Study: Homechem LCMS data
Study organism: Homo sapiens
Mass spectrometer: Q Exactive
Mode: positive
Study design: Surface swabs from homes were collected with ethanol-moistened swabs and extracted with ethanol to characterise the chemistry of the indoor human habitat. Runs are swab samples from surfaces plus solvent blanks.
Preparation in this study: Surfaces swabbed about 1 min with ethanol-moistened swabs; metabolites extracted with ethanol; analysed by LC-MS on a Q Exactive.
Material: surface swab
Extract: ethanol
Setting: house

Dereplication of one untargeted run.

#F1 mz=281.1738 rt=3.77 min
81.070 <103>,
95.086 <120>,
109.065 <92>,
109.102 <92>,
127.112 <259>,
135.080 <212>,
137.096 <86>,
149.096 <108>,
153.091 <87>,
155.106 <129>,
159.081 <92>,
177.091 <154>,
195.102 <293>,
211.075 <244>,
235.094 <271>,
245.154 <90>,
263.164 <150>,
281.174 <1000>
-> Composition C16H25O4+; not identified further.
Annotated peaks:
- m/z 81.070 C6H9+
- m/z 95.086 C7H11+
- m/z 109.065 C7H9O+
- m/z 109.102 C8H13+
- m/z 127.112 C8H15O+
- m/z 135.080 C9H11O+
- m/z 137.096 C9H13O+
- m/z 149.096 C10H13O+
- m/z 153.091 C9H13O2+
- m/z 155.106 C9H15O2+
- m/z 177.091 C11H13O2+
- m/z 195.102 C11H15O3+ (C5H10O lost)
- m/z 245.154 C16H21O2+ (2 H2O lost)
- m/z 263.164 C16H23O3+ (H2O lost)
- m/z 281.174 C16H25O4+ precursor

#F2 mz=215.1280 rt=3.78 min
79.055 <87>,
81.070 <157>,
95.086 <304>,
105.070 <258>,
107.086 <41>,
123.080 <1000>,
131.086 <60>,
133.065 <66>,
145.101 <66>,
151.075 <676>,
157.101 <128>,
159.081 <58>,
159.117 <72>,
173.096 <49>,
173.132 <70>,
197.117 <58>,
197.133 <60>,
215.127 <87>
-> Composition C11H19O4+; not identified further.
Annotated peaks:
- m/z 79.055 C6H7+
- m/z 81.070 C6H9+
- m/z 95.086 C7H11+
- m/z 105.070 C8H9+
- m/z 107.086 C8H11+
- m/z 123.080 C8H11O+ (C3H8O3 lost)
- m/z 131.086 C10H11+ (CH8O4 lost)
- m/z 133.065 C9H9O+ (C2H10O3 lost)
- m/z 151.075 C9H11O2+ (C2H8O2 lost)
- m/z 197.117 C11H17O3+ (H2O lost)
- m/z 215.127 C11H19O4+ precursor

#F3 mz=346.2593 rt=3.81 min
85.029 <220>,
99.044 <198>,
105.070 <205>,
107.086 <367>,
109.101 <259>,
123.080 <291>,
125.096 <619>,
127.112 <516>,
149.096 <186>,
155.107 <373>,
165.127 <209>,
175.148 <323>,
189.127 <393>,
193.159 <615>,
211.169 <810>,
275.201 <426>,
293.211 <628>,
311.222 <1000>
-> Ion C18H36NO5+, likely [M+NH4]+ of C18H32O5; structure open.
Annotated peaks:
- m/z 85.029 C4H5O2+
- m/z 99.044 C5H7O2+
- m/z 105.070 C8H9+
- m/z 107.086 C8H11+
- m/z 109.101 C8H13+
- m/z 123.080 C8H11O+
- m/z 125.096 C8H13O+
- m/z 127.112 C8H15O+
- m/z 149.096 C10H13O+
- m/z 155.107 C9H15O2+
- m/z 165.127 C11H17O+
- m/z 175.148 C13H19+
- m/z 189.127 C13H17O+
- m/z 211.169 C13H23O2+
- m/z 275.201 C18H27O2+ (H9NO3 lost)
- m/z 293.211 C18H29O3+ (2 H2O + NH3 lost)
- m/z 311.222 C18H31O4+ (H2O + NH3 lost)

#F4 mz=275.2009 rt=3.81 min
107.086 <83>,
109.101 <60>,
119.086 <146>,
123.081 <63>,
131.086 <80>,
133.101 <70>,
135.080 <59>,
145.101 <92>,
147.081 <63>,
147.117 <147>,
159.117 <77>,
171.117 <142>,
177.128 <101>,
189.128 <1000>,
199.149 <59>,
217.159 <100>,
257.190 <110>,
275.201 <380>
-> Composition C18H27O2+; not identified further.
Annotated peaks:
- m/z 107.086 C8H11+
- m/z 109.101 C8H13+
- m/z 119.086 C9H11+
- m/z 123.081 C8H11O+
- m/z 131.086 C10H11+
- m/z 133.101 C10H13+
- m/z 135.080 C9H11O+
- m/z 145.101 C11H13+
- m/z 147.081 C10H11O+
- m/z 147.117 C11H15+
- m/z 159.117 C12H15+
- m/z 171.117 C13H15+
- m/z 177.128 C12H17O+ (C6H10O lost)
- m/z 189.128 C13H17O+ (C5H10O lost)
- m/z 199.149 C15H19+ (C3H8O2 lost)
- m/z 217.159 C15H21O+ (C3H6O lost)
- m/z 257.190 C18H25O+ (H2O lost)
- m/z 275.201 C18H27O2+ precursor

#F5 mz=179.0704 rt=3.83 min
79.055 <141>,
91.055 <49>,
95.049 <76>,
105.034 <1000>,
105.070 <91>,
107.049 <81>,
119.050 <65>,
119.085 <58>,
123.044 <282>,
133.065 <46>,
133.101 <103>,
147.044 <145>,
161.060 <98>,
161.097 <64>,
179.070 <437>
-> Composition C10H11O3+; not identified further.
Annotated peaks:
- m/z 79.055 C6H7+
- m/z 91.055 C7H7+ (C3H4O3 lost)
- m/z 95.049 C6H7O+ (C4H4O2 lost)
- m/z 105.034 C7H5O+ (C3H6O2 lost)
- m/z 105.070 C8H9+ (C2H2O3 lost)
- m/z 107.049 C7H7O+ (C3H4O2 lost)
- m/z 119.050 C8H7O+ (C2H4O2 lost)
- m/z 123.044 C7H7O2+ (C3H4O lost)
- m/z 133.065 C9H9O+ (CH2O2 lost)
- m/z 147.044 C9H7O2+ (CH4O lost)
- m/z 161.060 C10H9O2+ (H2O lost)
- m/z 179.070 C10H11O3+ precursor

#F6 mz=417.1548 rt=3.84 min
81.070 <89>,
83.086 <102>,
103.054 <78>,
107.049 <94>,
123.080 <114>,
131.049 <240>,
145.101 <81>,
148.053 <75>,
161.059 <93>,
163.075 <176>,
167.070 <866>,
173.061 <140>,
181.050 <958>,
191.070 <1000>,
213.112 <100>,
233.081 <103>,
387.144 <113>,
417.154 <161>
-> Composition C22H25O8+; not identified further.
Annotated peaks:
- m/z 81.070 C6H9+
- m/z 83.086 C6H11+
- m/z 103.054 C8H7+
- m/z 107.049 C7H7O+
- m/z 123.080 C8H11O+
- m/z 131.049 C9H7O+
- m/z 145.101 C11H13+
- m/z 161.059 C10H9O2+
- m/z 163.075 C10H11O2+
- m/z 167.070 C9H11O3+
- m/z 173.061 C11H9O2+
- m/z 181.050 C9H9O4+
- m/z 191.070 C11H11O3+
- m/z 213.112 C11H17O4+
- m/z 233.081 C13H13O4+
- m/z 387.144 C21H23O7+ (CH2O lost)
- m/z 417.154 C22H25O8+ precursor

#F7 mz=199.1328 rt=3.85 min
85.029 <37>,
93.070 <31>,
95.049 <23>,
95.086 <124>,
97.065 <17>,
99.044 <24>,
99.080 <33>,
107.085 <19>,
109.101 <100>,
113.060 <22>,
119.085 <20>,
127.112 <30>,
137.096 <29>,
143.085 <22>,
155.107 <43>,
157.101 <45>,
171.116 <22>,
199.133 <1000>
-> Composition C11H19O3+; not identified further.
Annotated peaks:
- m/z 85.029 C4H5O2+
- m/z 93.070 C7H9+
- m/z 95.049 C6H7O+
- m/z 95.086 C7H11+
- m/z 97.065 C6H9O+
- m/z 99.044 C5H7O2+
- m/z 99.080 C6H11O+
- m/z 107.085 C8H11+ (C3H8O3 lost)
- m/z 109.101 C8H13+ (C3H6O3 lost)
- m/z 113.060 C6H9O2+ (C5H10O lost)
- m/z 119.085 C9H11+ (C2H8O3 lost)
- m/z 127.112 C8H15O+ (C3H4O2 lost)
- m/z 137.096 C9H13O+ (C2H6O2 lost)
- m/z 155.107 C9H15O2+ (C2H4O lost)
- m/z 199.133 C11H19O3+ precursor

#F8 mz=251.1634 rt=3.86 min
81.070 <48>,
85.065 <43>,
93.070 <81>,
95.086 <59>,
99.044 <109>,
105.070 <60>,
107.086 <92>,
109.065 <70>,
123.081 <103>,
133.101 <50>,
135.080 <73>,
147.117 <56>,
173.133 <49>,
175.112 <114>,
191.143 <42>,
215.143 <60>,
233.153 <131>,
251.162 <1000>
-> Unassigned.

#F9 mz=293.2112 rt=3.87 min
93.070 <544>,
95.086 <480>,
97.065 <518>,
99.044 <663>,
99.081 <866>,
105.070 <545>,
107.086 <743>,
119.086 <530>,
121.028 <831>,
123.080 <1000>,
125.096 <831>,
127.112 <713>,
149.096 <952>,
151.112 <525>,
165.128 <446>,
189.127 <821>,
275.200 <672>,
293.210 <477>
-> Composition C18H29O3+; not identified further.
Annotated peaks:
- m/z 93.070 C7H9+
- m/z 95.086 C7H11+
- m/z 97.065 C6H9O+
- m/z 99.044 C5H7O2+
- m/z 99.081 C6H11O+
- m/z 105.070 C8H9+
- m/z 107.086 C8H11+
- m/z 119.086 C9H11+
- m/z 121.028 C7H5O2+
- m/z 123.080 C8H11O+
- m/z 125.096 C8H13O+
- m/z 127.112 C8H15O+
- m/z 149.096 C10H13O+
- m/z 151.112 C10H15O+
- m/z 165.128 C11H17O+
- m/z 189.127 C13H17O+
- m/z 275.200 C18H27O2+ (H2O lost)
- m/z 293.210 C18H29O3+ precursor

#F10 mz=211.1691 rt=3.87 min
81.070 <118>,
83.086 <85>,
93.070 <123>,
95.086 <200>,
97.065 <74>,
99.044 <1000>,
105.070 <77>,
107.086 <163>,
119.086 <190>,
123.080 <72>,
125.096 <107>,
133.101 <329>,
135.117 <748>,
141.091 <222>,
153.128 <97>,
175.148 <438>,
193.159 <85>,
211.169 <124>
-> Composition C13H23O2+; not identified further.
Annotated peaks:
- m/z 81.070 C6H9+
- m/z 83.086 C6H11+
- m/z 93.070 C7H9+
- m/z 95.086 C7H11+
- m/z 97.065 C6H9O+
- m/z 99.044 C5H7O2+
- m/z 105.070 C8H9+
- m/z 107.086 C8H11+
- m/z 123.080 C8H11O+ (C5H12O lost)
- m/z 125.096 C8H13O+ (C5H10O lost)
- m/z 133.101 C10H13+ (C3H10O2 lost)
- m/z 135.117 C10H15+ (C3H8O2 lost)
- m/z 141.091 C8H13O2+ (C5H10 lost)
- m/z 153.128 C10H17O+ (C3H6O lost)
- m/z 175.148 C13H19+ (2 H2O lost)
- m/z 193.159 C13H21O+ (H2O lost)
- m/z 211.169 C13H23O2+ precursor

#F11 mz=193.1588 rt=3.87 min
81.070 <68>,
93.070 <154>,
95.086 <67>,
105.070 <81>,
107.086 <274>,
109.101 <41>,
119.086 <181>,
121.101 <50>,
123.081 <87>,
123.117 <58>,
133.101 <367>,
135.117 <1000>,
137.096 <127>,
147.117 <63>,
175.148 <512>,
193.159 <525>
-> Ion C13H21O+, likely [M+H]+ of C13H20O; structure open.
Chance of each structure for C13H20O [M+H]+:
- Ionone, CC(=O)C=CC1C(C)=CCCC1(C)C (0.05)
- 1-(3-methyl-6-prop-1-en-2-ylcyclohex-2-en-1-yl)propan-2-one, C=C(C)C1CCC(C)=CC1CC(C)=O (0.05)
- pseudoionone, CC(=O)C=CC=C(C)CCC=C(C)C (0.04)
- none of these (0.86)
Annotated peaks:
- m/z 81.070 C6H9+
- m/z 93.070 C7H9+
- m/z 95.086 C7H11+ (C6H10O lost)
- m/z 105.070 C8H9+ (C5H12O lost)
- m/z 107.086 C8H11+ (C5H10O lost)
- m/z 109.101 C8H13+ (C5H8O lost)
- m/z 119.086 C9H11+ (C4H10O lost)
- m/z 121.101 C9H13+ (C4H8O lost)
- m/z 123.081 C8H11O+ (C5H10 lost)
- m/z 123.117 C9H15+ (C4H6O lost)
- m/z 133.101 C10H13+ (C3H8O lost)
- m/z 135.117 C10H15+ (C3H6O lost)
- m/z 137.096 C9H13O+ (C4H8 lost)
- m/z 147.117 C11H15+ (C2H6O lost)
- m/z 175.148 C13H19+ (H2O lost)
- m/z 193.159 C13H21O+ precursor

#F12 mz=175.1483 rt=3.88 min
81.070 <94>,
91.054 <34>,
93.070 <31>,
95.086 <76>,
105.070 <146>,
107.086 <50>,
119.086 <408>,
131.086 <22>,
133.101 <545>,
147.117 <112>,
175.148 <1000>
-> Composition C13H19+; not identified further.
Annotated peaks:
- m/z 81.070 C6H9+ (C7H10 lost)
- m/z 91.054 C7H7+ (C6H12 lost)
- m/z 93.070 C7H9+ (C6H10 lost)
- m/z 95.086 C7H11+ (C6H8 lost)
- m/z 105.070 C8H9+ (C5H10 lost)
- m/z 107.086 C8H11+ (C5H8 lost)
- m/z 119.086 C9H11+ (C4H8 lost)
- m/z 131.086 C10H11+ (C3H8 lost)
- m/z 133.101 C10H13+ (C3H6 lost)
- m/z 147.117 C11H15+ (C2H4 lost)
- m/z 175.148 C13H19+ precursor

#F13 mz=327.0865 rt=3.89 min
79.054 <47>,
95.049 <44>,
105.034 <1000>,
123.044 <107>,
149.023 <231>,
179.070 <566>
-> Tentative composition C18H15O6+.
Annotated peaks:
- m/z 79.054 C6H7+
- m/z 95.049 C6H7O+
- m/z 105.034 C7H5O+
- m/z 123.044 C7H7O2+
- m/z 149.023 C8H5O3+
- m/z 179.070 C10H11O3+

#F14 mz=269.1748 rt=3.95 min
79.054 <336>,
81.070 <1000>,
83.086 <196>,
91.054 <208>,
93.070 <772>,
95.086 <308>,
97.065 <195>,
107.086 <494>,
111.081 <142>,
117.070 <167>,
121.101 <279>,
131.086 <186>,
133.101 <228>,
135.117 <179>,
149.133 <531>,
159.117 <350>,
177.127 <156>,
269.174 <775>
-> Composition C15H25O4+; not identified further.
Annotated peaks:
- m/z 79.054 C6H7+
- m/z 81.070 C6H9+
- m/z 83.086 C6H11+
- m/z 91.054 C7H7+
- m/z 93.070 C7H9+
- m/z 95.086 C7H11+
- m/z 97.065 C6H9O+
- m/z 107.086 C8H11+
- m/z 111.081 C7H11O+
- m/z 117.070 C9H9+
- m/z 121.101 C9H13+
- m/z 131.086 C10H11+
- m/z 133.101 C10H13+
- m/z 135.117 C10H15+
- m/z 149.133 C11H17+
- m/z 159.117 C12H15+
- m/z 177.127 C12H17O+ (C3H8O3 lost)
- m/z 269.174 C15H25O4+ precursor

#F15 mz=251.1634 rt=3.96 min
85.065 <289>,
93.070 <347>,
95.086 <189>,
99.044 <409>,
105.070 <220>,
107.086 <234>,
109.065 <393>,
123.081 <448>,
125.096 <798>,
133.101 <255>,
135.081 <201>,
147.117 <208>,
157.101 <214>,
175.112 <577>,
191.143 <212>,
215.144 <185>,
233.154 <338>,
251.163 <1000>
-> Not annotated.

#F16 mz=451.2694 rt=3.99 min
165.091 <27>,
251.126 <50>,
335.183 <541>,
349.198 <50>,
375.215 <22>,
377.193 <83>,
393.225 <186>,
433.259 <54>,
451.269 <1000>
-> No annotation.

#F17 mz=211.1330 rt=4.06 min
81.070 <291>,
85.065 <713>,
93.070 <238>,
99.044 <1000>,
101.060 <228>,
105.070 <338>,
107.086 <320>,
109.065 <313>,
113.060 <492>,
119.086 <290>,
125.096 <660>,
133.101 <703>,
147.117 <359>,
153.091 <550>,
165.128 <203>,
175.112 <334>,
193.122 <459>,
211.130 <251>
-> Composition C12H19O3+; not identified further.
Annotated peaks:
- m/z 81.070 C6H9+
- m/z 85.065 C5H9O+
- m/z 93.070 C7H9+
- m/z 99.044 C5H7O2+
- m/z 101.060 C5H9O2+
- m/z 105.070 C8H9+
- m/z 107.086 C8H11+
- m/z 109.065 C7H9O+
- m/z 113.060 C6H9O2+ (C6H10O lost)
- m/z 119.086 C9H11+ (C3H8O3 lost)
- m/z 125.096 C8H13O+ (C4H6O2 lost)
- m/z 133.101 C10H13+ (C2H6O3 lost)
- m/z 147.117 C11H15+ (CH2O2 + H2O lost)
- m/z 153.091 C9H13O2+ (C3H6O lost)
- m/z 165.128 C11H17O+ (CH2O2 lost)
- m/z 175.112 C12H15O+ (2 H2O lost)
- m/z 193.122 C12H17O2+ (H2O lost)
- m/z 211.130 C12H19O3+ precursor

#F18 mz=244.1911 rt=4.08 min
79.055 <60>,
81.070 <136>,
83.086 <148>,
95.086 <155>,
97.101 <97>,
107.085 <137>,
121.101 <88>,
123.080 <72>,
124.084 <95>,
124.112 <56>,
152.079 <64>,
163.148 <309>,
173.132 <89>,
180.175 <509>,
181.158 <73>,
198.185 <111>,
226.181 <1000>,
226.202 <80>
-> Ion C13H26NO3+, likely [M+H]+ of C13H25NO3; structure open.
Chance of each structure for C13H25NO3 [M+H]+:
- 13-amino-13-oxotridecanoic acid, NC(=O)CCCCCCCCCCCC(=O)O (in silico) (0.21)
- none of these (0.79)
Annotated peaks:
- m/z 79.055 C6H7+
- m/z 81.070 C6H9+
- m/z 83.086 C6H11+
- m/z 95.086 C7H11+
- m/z 97.101 C7H13+
- m/z 107.085 C8H11+
- m/z 121.101 C9H13+
- m/z 123.080 C8H11O+
- m/z 124.112 C8H14N+
- m/z 163.148 C12H19+ (CH7NO3 lost)
- m/z 173.132 C13H17+ (H9NO3 lost)
- m/z 180.175 C12H22N+ (CH2O2 + H2O lost)
- m/z 181.158 C12H21O+ (CH5NO2 lost)
- m/z 198.185 C12H24NO+ (CH2O2 lost)
- m/z 226.181 C13H24NO2+ (H2O lost)

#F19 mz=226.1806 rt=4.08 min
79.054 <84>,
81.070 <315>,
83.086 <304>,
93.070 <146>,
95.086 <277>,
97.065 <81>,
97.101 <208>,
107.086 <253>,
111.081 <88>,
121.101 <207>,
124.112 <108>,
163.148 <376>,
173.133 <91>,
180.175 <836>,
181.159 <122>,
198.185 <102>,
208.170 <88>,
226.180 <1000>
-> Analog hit: Brassylic acid | O=C(O)CCCCCCCCCCCC(=O)O | [M+H-H2O]+ | delta -0.9840 | +HN -O. Ion formula C13H24NO2+. Likely change: O replaced by NH (such as acid to amide). Treat the relationship as a lead only. Co-elutes with F18, which gives this ion as a fragment: possibly formed in the source.
Annotated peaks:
- m/z 79.054 C6H7+
- m/z 81.070 C6H9+
- m/z 83.086 C6H11+
- m/z 93.070 C7H9+
- m/z 95.086 C7H11+
- m/z 97.065 C6H9O+
- m/z 97.101 C7H13+
- m/z 107.086 C8H11+
- m/z 111.081 C7H11O+
- m/z 121.101 C9H13+
- m/z 124.112 C8H14N+
- m/z 163.148 C12H19+ (CH5NO2 lost)
- m/z 173.133 C13H17+ (2 H2O + NH3 lost)
- m/z 180.175 C12H22N+ (CH2O2 lost)
- m/z 181.159 C12H21O+ (CH3NO lost)
- m/z 208.170 C13H22NO+ (H2O lost)
- m/z 226.180 C13H24NO2+ precursor

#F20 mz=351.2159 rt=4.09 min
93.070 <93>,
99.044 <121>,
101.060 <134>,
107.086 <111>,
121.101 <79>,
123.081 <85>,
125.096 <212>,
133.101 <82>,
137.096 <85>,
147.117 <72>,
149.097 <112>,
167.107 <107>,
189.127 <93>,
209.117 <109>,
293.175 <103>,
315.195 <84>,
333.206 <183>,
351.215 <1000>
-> Unknown.

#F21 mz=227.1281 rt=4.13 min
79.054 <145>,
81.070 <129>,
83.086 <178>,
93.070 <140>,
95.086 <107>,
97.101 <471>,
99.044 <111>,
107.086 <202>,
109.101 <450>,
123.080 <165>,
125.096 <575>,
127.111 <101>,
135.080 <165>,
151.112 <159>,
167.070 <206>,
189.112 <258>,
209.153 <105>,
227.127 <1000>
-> Composition C12H19O4+; not identified further.
Annotated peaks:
- m/z 79.054 C6H7+
- m/z 81.070 C6H9+
- m/z 83.086 C6H11+
- m/z 93.070 C7H9+
- m/z 95.086 C7H11+
- m/z 97.101 C7H13+
- m/z 99.044 C5H7O2+
- m/z 107.086 C8H11+
- m/z 109.101 C8H13+
- m/z 123.080 C8H11O+
- m/z 125.096 C8H13O+
- m/z 127.111 C8H15O+
- m/z 135.080 C9H11O+ (C3H8O3 lost)
- m/z 151.112 C10H15O+ (C2H4O3 lost)
- m/z 167.070 C9H11O3+ (C3H8O lost)
- m/z 189.112 C9H17O4+ (C3H2 lost)
- m/z 227.127 C12H19O4+ precursor

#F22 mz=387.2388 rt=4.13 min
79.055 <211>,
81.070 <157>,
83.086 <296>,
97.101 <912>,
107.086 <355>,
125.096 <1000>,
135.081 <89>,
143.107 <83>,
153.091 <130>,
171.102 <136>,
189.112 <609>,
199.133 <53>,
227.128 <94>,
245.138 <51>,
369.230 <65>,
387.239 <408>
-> Composition C20H35O7+; not identified further.
Annotated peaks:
- m/z 79.055 C6H7+
- m/z 81.070 C6H9+
- m/z 83.086 C6H11+
- m/z 97.101 C7H13+
- m/z 107.086 C8H11+
- m/z 125.096 C8H13O+
- m/z 135.081 C9H11O+
- m/z 143.107 C8H15O2+
- m/z 153.091 C9H13O2+
- m/z 171.102 C9H15O3+
- m/z 189.112 C9H17O4+
- m/z 199.133 C11H19O3+
- m/z 227.128 C12H19O4+
- m/z 245.138 C12H21O5+
- m/z 387.239 C20H35O7+ precursor

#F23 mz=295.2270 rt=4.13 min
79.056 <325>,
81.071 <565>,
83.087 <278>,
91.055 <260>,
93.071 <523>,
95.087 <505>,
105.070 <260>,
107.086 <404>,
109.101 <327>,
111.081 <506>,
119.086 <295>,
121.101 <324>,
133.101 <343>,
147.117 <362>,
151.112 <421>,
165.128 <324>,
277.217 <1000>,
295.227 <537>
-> Composition C18H31O3+; not identified further.
Annotated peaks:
- m/z 105.070 C8H9+
- m/z 107.086 C8H11+
- m/z 109.101 C8H13+
- m/z 111.081 C7H11O+
- m/z 119.086 C9H11+
- m/z 121.101 C9H13+
- m/z 133.101 C10H13+
- m/z 147.117 C11H15+
- m/z 151.112 C10H15O+
- m/z 165.128 C11H17O+
- m/z 277.217 C18H29O2+ (H2O lost)
- m/z 295.227 C18H31O3+ precursor

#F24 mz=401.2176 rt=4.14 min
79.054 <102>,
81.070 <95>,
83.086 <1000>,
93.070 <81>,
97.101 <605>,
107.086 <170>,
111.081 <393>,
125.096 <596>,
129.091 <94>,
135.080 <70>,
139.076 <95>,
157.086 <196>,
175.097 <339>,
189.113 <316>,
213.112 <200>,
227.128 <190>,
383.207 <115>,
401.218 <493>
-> Tentative composition C20H33O8+.
Annotated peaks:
- m/z 79.054 C6H7+
- m/z 81.070 C6H9+
- m/z 83.086 C6H11+
- m/z 93.070 C7H9+
- m/z 97.101 C7H13+
- m/z 107.086 C8H11+
- m/z 111.081 C7H11O+
- m/z 125.096 C8H13O+
- m/z 129.091 C7H13O2+
- m/z 135.080 C9H11O+
- m/z 139.076 C8H11O2+
- m/z 157.086 C8H13O3+
- m/z 175.097 C8H15O4+
- m/z 189.113 C9H17O4+
- m/z 213.112 C11H17O4+
- m/z 227.128 C12H19O4+
- m/z 383.207 C20H31O7+ (H2O lost)
- m/z 401.218 C20H33O8+ precursor

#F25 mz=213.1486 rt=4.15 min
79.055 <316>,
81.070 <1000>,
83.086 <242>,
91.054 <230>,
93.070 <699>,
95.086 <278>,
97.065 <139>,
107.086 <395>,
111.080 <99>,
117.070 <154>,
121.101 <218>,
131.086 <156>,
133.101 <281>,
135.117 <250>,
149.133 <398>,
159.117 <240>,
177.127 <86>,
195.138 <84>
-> Composition C12H21O3+; not identified further.
Annotated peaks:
- m/z 79.055 C6H7+
- m/z 81.070 C6H9+
- m/z 83.086 C6H11+
- m/z 91.054 C7H7+
- m/z 93.070 C7H9+
- m/z 95.086 C7H11+
- m/z 97.065 C6H9O+
- m/z 107.086 C8H11+
- m/z 111.080 C7H11O+
- m/z 117.070 C9H9+ (C3H12O3 lost)
- m/z 121.101 C9H13+ (C3H8O3 lost)
- m/z 131.086 C10H11+ (C2H10O3 lost)
- m/z 133.101 C10H13+ (C2H8O3 lost)
- m/z 135.117 C10H15+ (C2H6O3 lost)
- m/z 149.133 C11H17+ (CH2O2 + H2O lost)
- m/z 159.117 C12H15+ (3 H2O lost)
- m/z 177.127 C12H17O+ (2 H2O lost)
- m/z 195.138 C12H19O2+ (H2O lost)

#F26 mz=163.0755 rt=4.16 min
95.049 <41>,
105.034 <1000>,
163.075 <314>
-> Composition C10H11O2+; not identified further.
Chance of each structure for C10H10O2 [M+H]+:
- Allyl benzoate, C=CCOC(=O)c1ccccc1 (0.38)
- Benzoylacetone, CC(=O)CC(=O)c1ccccc1 (0.10)
- cyclopropyl benzoate, O=C(OC1CC1)c1ccccc1 (0.06)
- none of these (0.46)
Annotated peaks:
- m/z 95.049 C6H7O+ (C4H4O lost)
- m/z 105.034 C7H5O+ (C3H6O lost)
- m/z 163.075 C10H11O2+ precursor

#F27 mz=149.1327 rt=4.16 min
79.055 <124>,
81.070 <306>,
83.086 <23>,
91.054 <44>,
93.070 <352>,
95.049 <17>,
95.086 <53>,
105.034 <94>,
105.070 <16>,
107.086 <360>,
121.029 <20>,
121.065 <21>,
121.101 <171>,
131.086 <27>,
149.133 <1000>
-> Composition C11H17+; not identified further.
Annotated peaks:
- m/z 79.055 C6H7+ (C5H10 lost)
- m/z 81.070 C6H9+ (C5H8 lost)
- m/z 83.086 C6H11+ (C5H6 lost)
- m/z 91.054 C7H7+ (C4H10 lost)
- m/z 93.070 C7H9+ (C4H8 lost)
- m/z 95.086 C7H11+ (C4H6 lost)
- m/z 105.070 C8H9+ (C3H8 lost)
- m/z 107.086 C8H11+ (C3H6 lost)
- m/z 121.101 C9H13+ (C2H4 lost)
- m/z 149.133 C11H17+ precursor

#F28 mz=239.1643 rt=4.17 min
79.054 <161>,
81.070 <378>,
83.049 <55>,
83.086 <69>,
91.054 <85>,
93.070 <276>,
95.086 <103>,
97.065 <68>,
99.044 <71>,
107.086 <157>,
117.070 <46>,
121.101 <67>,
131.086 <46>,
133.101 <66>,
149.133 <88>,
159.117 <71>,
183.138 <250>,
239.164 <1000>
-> Composition C14H23O3+; not identified further.
Annotated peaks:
- m/z 79.054 C6H7+
- m/z 81.070 C6H9+
- m/z 83.049 C5H7O+
- m/z 83.086 C6H11+
- m/z 91.054 C7H7+
- m/z 93.070 C7H9+
- m/z 95.086 C7H11+
- m/z 97.065 C6H9O+
- m/z 99.044 C5H7O2+
- m/z 107.086 C8H11+
- m/z 117.070 C9H9+
- m/z 121.101 C9H13+
- m/z 131.086 C10H11+
- m/z 133.101 C10H13+
- m/z 149.133 C11H17+ (C3H6O3 lost)
- m/z 159.117 C12H15+ (C2H8O3 lost)
- m/z 183.138 C11H19O2+ (C3H4O lost)
- m/z 239.164 C14H23O3+ precursor

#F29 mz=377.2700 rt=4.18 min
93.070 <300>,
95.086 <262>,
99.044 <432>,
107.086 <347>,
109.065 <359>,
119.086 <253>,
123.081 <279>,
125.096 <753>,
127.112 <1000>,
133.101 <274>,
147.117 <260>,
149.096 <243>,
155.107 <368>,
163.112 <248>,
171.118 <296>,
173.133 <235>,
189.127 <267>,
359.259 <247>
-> Tentative composition C23H37O4+. This ion alone may not settle the call.
Annotated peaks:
- m/z 93.070 C7H9+
- m/z 95.086 C7H11+
- m/z 99.044 C5H7O2+
- m/z 107.086 C8H11+
- m/z 109.065 C7H9O+
- m/z 119.086 C9H11+
- m/z 123.081 C8H11O+
- m/z 125.096 C8H13O+
- m/z 127.112 C8H15O+
- m/z 133.101 C10H13+
- m/z 147.117 C11H15+
- m/z 149.096 C10H13O+
- m/z 155.107 C9H15O2+
- m/z 163.112 C11H15O+
- m/z 171.118 C13H15+
- m/z 173.133 C13H17+
- m/z 189.127 C13H17O+
- m/z 359.259 C23H35O3+ (H2O lost)
